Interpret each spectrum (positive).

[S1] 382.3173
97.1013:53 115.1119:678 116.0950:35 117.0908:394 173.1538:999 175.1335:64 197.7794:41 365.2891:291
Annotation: Ion C19H44NO6+, likely [M+NH4]+ of C19H40O6; structure open. Class: Organooxygen compounds. (p = 0.99). Elutes at 4.8 min.
Chance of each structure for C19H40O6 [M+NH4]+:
5,8,11,14-tetramethyl-4,7,10,13,16-pentaoxaicosan-2-ol, CCCCOCC(C)OCC(C)OCC(C)OCC(C)OCC(C)O 0.47
CCCCOC(C)COC(C)COC(C)COC(C)COC(C)CO 0.11
CC(C)COC(C)COC(C)COC(C)COC(C)COC(C)CO 0.09
none of these 0.33
Peak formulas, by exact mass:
m/z 97.1013 C7H13+
m/z 115.1119 C7H15O+
m/z 117.0908 C6H13O2+
m/z 173.1538 C10H21O2+
m/z 175.1335 C9H19O3+
m/z 365.2891 C19H41O6+ (NH3 lost)

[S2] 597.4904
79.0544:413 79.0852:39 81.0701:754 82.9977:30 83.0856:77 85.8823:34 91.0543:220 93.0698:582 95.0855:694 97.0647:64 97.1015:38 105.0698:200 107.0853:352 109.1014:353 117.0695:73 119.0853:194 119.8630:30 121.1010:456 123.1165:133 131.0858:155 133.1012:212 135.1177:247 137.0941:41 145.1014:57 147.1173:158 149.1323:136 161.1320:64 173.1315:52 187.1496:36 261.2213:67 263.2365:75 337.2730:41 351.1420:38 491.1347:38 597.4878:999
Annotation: Composition C39H65O4+; not identified further. Class: Glycerolipids. (p = 1.00). Elutes at 5.4 min.
Peak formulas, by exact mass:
m/z 79.0544 C6H7+
m/z 81.0701 C6H9+
m/z 83.0856 C6H11+
m/z 91.0543 C7H7+
m/z 93.0698 C7H9+
m/z 95.0855 C7H11+
m/z 97.0647 C6H9O+
m/z 97.1015 C7H13+
m/z 105.0698 C8H9+
m/z 107.0853 C8H11+
m/z 109.1014 C8H13+
m/z 117.0695 C9H9+
m/z 119.0853 C9H11+
m/z 121.1010 C9H13+
m/z 123.1165 C9H15+
m/z 131.0858 C10H11+
m/z 133.1012 C10H13+
m/z 135.1177 C10H15+
m/z 145.1014 C11H13+
m/z 147.1173 C11H15+
m/z 149.1323 C11H17+
m/z 161.1320 C12H17+
m/z 261.2213 C18H29O+
m/z 263.2365 C18H31O+
m/z 337.2730 C21H37O3+
m/z 597.4878 C39H65O4+ precursor

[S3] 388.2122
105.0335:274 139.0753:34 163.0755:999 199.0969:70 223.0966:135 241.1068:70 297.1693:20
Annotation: Composition C22H30NO5+; not identified further. (p = 1.00). Elutes at 5.3 min.
Peak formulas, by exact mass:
m/z 105.0335 C7H5O+
m/z 163.0755 C10H11O2+
m/z 199.0969 C10H15O4+ (C12H15NO lost)
m/z 223.0966 C12H15O4+ (C10H15NO lost)
m/z 241.1068 C12H17O5+ (C10H13N lost)

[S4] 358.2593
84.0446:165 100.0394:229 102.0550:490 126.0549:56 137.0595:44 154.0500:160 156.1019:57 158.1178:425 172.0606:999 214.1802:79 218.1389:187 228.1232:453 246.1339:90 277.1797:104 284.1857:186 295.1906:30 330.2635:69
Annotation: Ion C19H36NO5+, likely [M+H]+ of C19H35NO5; structure open. Class: Carboxylic acids and derivatives. (p = 0.91). Elutes at 5.3 min.
Peak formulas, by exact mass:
m/z 84.0446 C4H6NO+
m/z 100.0394 C4H6NO2+
m/z 102.0550 C4H8NO2+
m/z 126.0549 C6H8NO2+
m/z 137.0595 C8H9O2+
m/z 154.0500 C7H8NO3+
m/z 156.1019 C8H14NO2+
m/z 158.1178 C8H16NO2+
m/z 172.0606 C7H10NO4+ (C12H26O lost)
m/z 214.1802 C12H24NO2+ (C7H12O3 lost)
m/z 218.1389 C10H20NO4+ (C9H16O lost)
m/z 228.1232 C11H18NO4+ (C8H18O lost)
m/z 246.1339 C11H20NO5+ (C8H16 lost)
m/z 277.1797 C17H25O3+ (C2H11NO2 lost)
m/z 284.1857 C15H26NO4+ (C4H10O lost)
m/z 330.2635 C18H36NO4+ (CO lost)

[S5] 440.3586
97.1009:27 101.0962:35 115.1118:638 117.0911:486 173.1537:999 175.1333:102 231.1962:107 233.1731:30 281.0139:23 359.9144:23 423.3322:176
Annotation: Ion C22H50NO7+, likely [M+NH4]+ of C22H46O7; structure open. Class: Organooxygen compounds. (p = 0.99). Elutes at 5.0 min.
Chance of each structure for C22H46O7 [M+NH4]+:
CCCCOCC(C)OCC(C)OCC(C)OCC(C)OCC(C)OCC(C)O 0.42
CCCCOC(C)COC(C)COC(C)COC(C)COC(C)COC(C)CO 0.18
CC(C)COC(C)COC(C)COC(C)COC(C)COC(C)COC(C)CO 0.09
none of these 0.31
Peak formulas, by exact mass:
m/z 115.1118 C7H15O+
m/z 117.0911 C6H13O2+
m/z 173.1537 C10H21O2+
m/z 175.1333 C9H19O3+
m/z 231.1962 C13H27O3+
m/z 423.3322 C22H47O7+ (NH3 lost)

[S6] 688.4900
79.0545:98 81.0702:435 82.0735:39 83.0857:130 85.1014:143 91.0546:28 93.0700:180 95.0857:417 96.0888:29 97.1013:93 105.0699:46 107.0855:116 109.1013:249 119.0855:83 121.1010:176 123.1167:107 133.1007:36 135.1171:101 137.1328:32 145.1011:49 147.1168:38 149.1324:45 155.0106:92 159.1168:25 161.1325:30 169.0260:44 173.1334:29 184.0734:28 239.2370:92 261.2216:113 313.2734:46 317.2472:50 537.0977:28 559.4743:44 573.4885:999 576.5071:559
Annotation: Composition C37H71NO8P+; not identified further. Class: Glycerophospholipids. (p = 0.98). Elutes at 5.3 min.
Peak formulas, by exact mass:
m/z 79.0545 C6H7+
m/z 81.0702 C6H9+
m/z 83.0857 C6H11+
m/z 85.1014 C6H13+
m/z 93.0700 C7H9+
m/z 95.0857 C7H11+
m/z 97.1013 C7H13+
m/z 105.0699 C8H9+
m/z 107.0855 C8H11+
m/z 109.1013 C8H13+
m/z 119.0855 C9H11+
m/z 121.1010 C9H13+
m/z 123.1167 C9H15+
m/z 135.1171 C10H15+
m/z 145.1011 C11H13+
m/z 149.1324 C11H17+
m/z 155.0106 C3H8O5P+
m/z 169.0260 C4H10O5P+
m/z 239.2370 C16H31O+
m/z 261.2216 C18H29O+
m/z 313.2734 C19H37O3+
m/z 317.2472 C21H33O2+
m/z 559.4743 C36H63O4+ (CH8NO4P lost)

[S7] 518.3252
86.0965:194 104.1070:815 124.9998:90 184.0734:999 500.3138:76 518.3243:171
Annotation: [M+H]+ of LPC 18:3, C26H48NO7P (rule-based lipid annotation). Elutes at 4.9 min.
Peak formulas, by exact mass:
m/z 86.0965 C5H12N+
m/z 104.1070 C5H14NO+
m/z 124.9998 C2H6O4P+
m/z 184.0734 C5H15NO4P+
m/z 500.3138 C26H47NO6P+ (H2O lost)
m/z 518.3243 C26H49NO7P+ precursor

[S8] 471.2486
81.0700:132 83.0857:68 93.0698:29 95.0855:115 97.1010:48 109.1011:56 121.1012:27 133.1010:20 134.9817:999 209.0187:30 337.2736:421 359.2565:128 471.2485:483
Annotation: Ion C22H41NaO7P+, likely [M+Na]+ of C22H41O7P; structure open. (p = 0.93). Elutes at 5.2 min.
Chance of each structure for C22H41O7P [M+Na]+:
CCCCCC=CCC=CCCCCCCCC(=O)OCC(O)COP(=O)(O)OC 0.43
CCCCCC=CCC=CCCCCCCCC(=O)OC(CO)COP(=O)(O)OC (in silico) 0.06
none of these 0.51
Peak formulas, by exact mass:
m/z 81.0700 C6H9+
m/z 83.0857 C6H11+
m/z 95.0855 C7H11+
m/z 97.1010 C7H13+
m/z 109.1011 C8H13+
m/z 134.9817 CH5NaO4P+
m/z 337.2736 C21H37O3+ (CH4NaO4P lost)
m/z 359.2565 C21H36NaO3+ (CH5O4P lost)
m/z 471.2485 C22H41NaO7P+ precursor

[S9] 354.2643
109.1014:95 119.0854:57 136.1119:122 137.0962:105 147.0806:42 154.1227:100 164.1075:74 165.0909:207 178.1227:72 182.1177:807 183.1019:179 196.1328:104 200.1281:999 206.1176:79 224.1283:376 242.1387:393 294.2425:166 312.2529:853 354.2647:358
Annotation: Composition C20H36NO4+; not identified further. (p = 1.00). Elutes at 5.2 min.
Peak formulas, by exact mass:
m/z 109.1014 C8H13+
m/z 119.0854 C9H11+
m/z 136.1119 C9H14N+
m/z 137.0962 C9H13O+
m/z 147.0806 C10H11O+
m/z 154.1227 C9H16NO+
m/z 164.1075 C10H14NO+ (C10H22O3 lost)
m/z 165.0909 C10H13O2+ (C10H23NO2 lost)
m/z 178.1227 C11H16NO+ (C9H20O3 lost)
m/z 182.1177 C10H16NO2+ (C10H20O2 lost)
m/z 183.1019 C10H15O3+ (C10H21NO lost)
m/z 196.1328 C11H18NO2+ (C9H18O2 lost)
m/z 200.1281 C10H18NO3+ (C10H18O lost)
m/z 224.1283 C12H18NO3+ (C8H18O lost)
m/z 242.1387 C12H20NO4+ (C8H16 lost)
m/z 294.2425 C18H32NO2+ (C2H4O2 lost)
m/z 312.2529 C18H34NO3+ (C2H2O lost)
m/z 354.2647 C20H36NO4+ precursor

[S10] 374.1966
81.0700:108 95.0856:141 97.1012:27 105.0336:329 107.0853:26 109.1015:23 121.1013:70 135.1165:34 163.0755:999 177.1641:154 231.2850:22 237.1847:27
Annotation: Composition C21H28NO5+; not identified further. Class: Benzene and substituted derivatives. (p = 0.91). Elutes at 5.3 min.
Peak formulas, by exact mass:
m/z 81.0700 C6H9+
m/z 95.0856 C7H11+
m/z 105.0336 C7H5O+
m/z 121.1013 C9H13+
m/z 163.0755 C10H11O2+
m/z 177.1641 C13H21+ (C8H7NO5 lost)

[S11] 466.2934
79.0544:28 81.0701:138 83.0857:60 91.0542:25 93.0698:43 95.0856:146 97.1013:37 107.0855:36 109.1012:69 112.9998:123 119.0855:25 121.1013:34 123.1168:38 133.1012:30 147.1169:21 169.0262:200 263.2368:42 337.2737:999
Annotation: Composition C22H45NO7P+; not identified further. Class: Glycerophospholipids. (p = 1.00). Elutes at 5.2 min.
Peak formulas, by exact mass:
m/z 81.0701 C6H9+
m/z 83.0857 C6H11+
m/z 93.0698 C7H9+
m/z 95.0856 C7H11+
m/z 109.1012 C8H13+
m/z 112.9998 CH6O4P+
m/z 169.0262 C4H10O5P+
m/z 263.2368 C18H31O+
m/z 337.2737 C21H37O3+ (CH8NO4P lost)

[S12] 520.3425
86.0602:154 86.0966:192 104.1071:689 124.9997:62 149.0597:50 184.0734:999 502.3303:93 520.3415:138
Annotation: LPC 18:2, C26H50NO7P, [M+H]+; lysophosphatidylcholine by its class-specific fragments. Elutes at 5.1 min.
Peak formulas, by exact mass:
m/z 86.0602 C4H8NO+
m/z 86.0966 C5H12N+
m/z 104.1071 C5H14NO+
m/z 124.9997 C2H6O4P+
m/z 149.0597 C9H9O2+
m/z 184.0734 C5H15NO4P+
m/z 502.3303 C26H49NO6P+ (H2O lost)
m/z 520.3415 C26H51NO7P+ precursor

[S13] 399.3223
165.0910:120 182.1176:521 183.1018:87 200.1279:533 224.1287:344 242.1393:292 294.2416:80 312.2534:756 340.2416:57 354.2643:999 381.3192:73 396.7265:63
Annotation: C22H43N2O4+ fits the precursor and fragments; [M+H]+ of C22H42N2O4. Structure not assigned. Elutes at 5.2 min.
Peak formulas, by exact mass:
m/z 165.0910 C10H13O2+
m/z 182.1176 C10H16NO2+
m/z 183.1018 C10H15O3+
m/z 200.1279 C10H18NO3+ (C12H25NO lost)
m/z 242.1393 C12H20NO4+ (C10H23N lost)
m/z 294.2416 C18H32NO2+ (C4H11NO2 lost)
m/z 312.2534 C18H34NO3+ (C4H9NO lost)
m/z 354.2643 C20H36NO4+ (C2H7N lost)

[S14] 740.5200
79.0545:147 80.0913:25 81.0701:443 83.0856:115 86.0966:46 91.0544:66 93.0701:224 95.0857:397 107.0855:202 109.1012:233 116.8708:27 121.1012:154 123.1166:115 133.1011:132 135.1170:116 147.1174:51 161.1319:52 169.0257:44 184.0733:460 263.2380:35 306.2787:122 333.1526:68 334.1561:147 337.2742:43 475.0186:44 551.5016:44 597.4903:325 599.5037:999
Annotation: Composition C41H75NO8P+; not identified further. Class: Glycerophospholipids. (p = 1.00). Elutes at 5.4 min.
Peak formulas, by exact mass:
m/z 79.0545 C6H7+
m/z 81.0701 C6H9+
m/z 83.0856 C6H11+
m/z 86.0966 C5H12N+
m/z 91.0544 C7H7+
m/z 93.0701 C7H9+
m/z 95.0857 C7H11+
m/z 107.0855 C8H11+
m/z 109.1012 C8H13+
m/z 121.1012 C9H13+
m/z 123.1166 C9H15+
m/z 133.1011 C10H13+
m/z 135.1170 C10H15+
m/z 147.1174 C11H15+
m/z 161.1319 C12H17+
m/z 169.0257 C4H10O5P+
m/z 184.0733 C5H15NO4P+
m/z 306.2787 C20H36NO+
m/z 334.1561 C18H25NO3P+
m/z 337.2742 C21H37O3+
m/z 551.5016 C35H67O4+ (C6H8NO4P lost)
m/z 597.4903 C39H65O4+ (C2H10NO4P lost)
m/z 599.5037 C39H67O4+ (C2H8NO4P lost)

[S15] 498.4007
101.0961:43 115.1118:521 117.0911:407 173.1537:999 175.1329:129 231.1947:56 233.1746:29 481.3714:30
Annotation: Ion C25H56NO8+, likely [M+NH4]+ of C25H52O8; structure open. Class: Organooxygen compounds. (p = 0.99). Elutes at 5.2 min.
Chance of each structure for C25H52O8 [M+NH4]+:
CCCCOCC(C)OCC(C)OCC(C)OCC(C)OCC(C)OCC(C)OCC(C)O 0.30
CC(C)COC(C)COC(C)COC(C)COC(C)COC(C)COC(C)COC(C)CO 0.08
CCC(C)OCC(C)OCC(C)OCC(C)OCC(C)OCC(C)OCC(C)OCC(C)O 0.06
CCCCOC(C)COC(C)COC(C)COC(C)COC(C)COC(C)COC(C)CO 0.06
none of these 0.50
Peak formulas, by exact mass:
m/z 101.0961 C6H13O+
m/z 115.1118 C7H15O+
m/z 117.0911 C6H13O2+
m/z 173.1537 C10H21O2+
m/z 175.1329 C9H19O3+
m/z 231.1947 C13H27O3+

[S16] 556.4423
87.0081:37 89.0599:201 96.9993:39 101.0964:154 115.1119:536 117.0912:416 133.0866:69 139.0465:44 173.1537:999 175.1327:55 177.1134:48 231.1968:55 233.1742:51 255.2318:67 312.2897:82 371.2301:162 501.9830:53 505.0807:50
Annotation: Ion C28H62NO9+, likely [M+NH4]+ of C28H58O9; structure open. Class: Organooxygen compounds. (p = 0.96). Elutes at 5.3 min.
Chance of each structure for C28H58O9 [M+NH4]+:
CCCCOCC(C)OCC(C)OCC(C)OCC(C)OCC(C)OCC(C)OCC(C)OCC(C)O 0.26
CCCCOC(C)COC(C)COC(C)COC(C)COC(C)COC(C)COC(C)COC(C)CO 0.06
none of these 0.68
Peak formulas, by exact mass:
m/z 89.0599 C4H9O2+
m/z 101.0964 C6H13O+
m/z 115.1119 C7H15O+
m/z 117.0912 C6H13O2+
m/z 133.0866 C6H13O3+
m/z 173.1537 C10H21O2+
m/z 175.1327 C9H19O3+
m/z 233.1742 C12H25O4+
m/z 255.2318 C16H31O2+

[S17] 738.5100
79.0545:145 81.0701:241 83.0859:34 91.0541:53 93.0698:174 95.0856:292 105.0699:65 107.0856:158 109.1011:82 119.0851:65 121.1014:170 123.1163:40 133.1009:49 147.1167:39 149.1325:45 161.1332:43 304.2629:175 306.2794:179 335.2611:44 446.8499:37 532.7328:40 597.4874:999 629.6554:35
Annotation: phosphatidylethanolamine; PE 36:5; C41H72NO8P; [M+H]+. Elutes at 5.3 min.
Peak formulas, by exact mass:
m/z 79.0545 C6H7+
m/z 81.0701 C6H9+
m/z 91.0541 C7H7+
m/z 93.0698 C7H9+
m/z 95.0856 C7H11+
m/z 105.0699 C8H9+
m/z 107.0856 C8H11+
m/z 109.1011 C8H13+
m/z 119.0851 C9H11+
m/z 121.1014 C9H13+
m/z 123.1163 C9H15+
m/z 133.1009 C10H13+
m/z 149.1325 C11H17+
m/z 161.1332 C12H17+
m/z 304.2629 C20H34NO+
m/z 306.2794 C20H36NO+
m/z 597.4874 C39H65O4+ (C2H8NO4P lost)

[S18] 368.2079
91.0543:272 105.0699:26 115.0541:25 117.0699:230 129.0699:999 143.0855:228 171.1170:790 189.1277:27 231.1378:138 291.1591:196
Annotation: Ion C19H30NO6+, likely [M+NH4]+ of C19H26O6; structure open. (p = 0.96). Elutes at 4.9 min.
Peak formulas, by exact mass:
m/z 91.0543 C7H7+
m/z 117.0699 C9H9+
m/z 129.0699 C10H9+
m/z 143.0855 C11H11+
m/z 171.1170 C13H15+ (C6H15NO6 lost)
m/z 231.1378 C15H19O2+ (C4H11NO4 lost)
m/z 291.1591 C17H23O4+ (C2H7NO2 lost)

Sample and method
Source: Cucumis melo
Mass spectrometer: q-exactive
Study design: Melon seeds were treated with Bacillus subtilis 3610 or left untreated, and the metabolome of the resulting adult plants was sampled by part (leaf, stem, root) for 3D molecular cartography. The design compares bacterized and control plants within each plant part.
This injection: treatment: seed bacterization with Bacillus subtilis 3610; material: stem; time: 45 days plant
Title: Bacterized plants 2 - control and 3610
